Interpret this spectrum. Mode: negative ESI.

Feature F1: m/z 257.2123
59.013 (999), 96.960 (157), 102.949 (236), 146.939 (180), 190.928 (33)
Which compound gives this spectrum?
C15H29O3-; most likely C15H30O3 as [M-H]-. No structure assigned.
Candidates for C15H30O3 [M-H]-, with the chance of each: 21% Pentadecanoic acid, 3-hydroxy-, (S)-, CCCCCCCCCCCCC(O)CC(=O)O; 4% 3-hydroxy-3,7,11-trimethyldodecanoic acid, CC(C)CCCC(C)CCCC(C)(O)CC(=O)O; 75% something else
Assigned peaks: 59.013 C2H3O2-
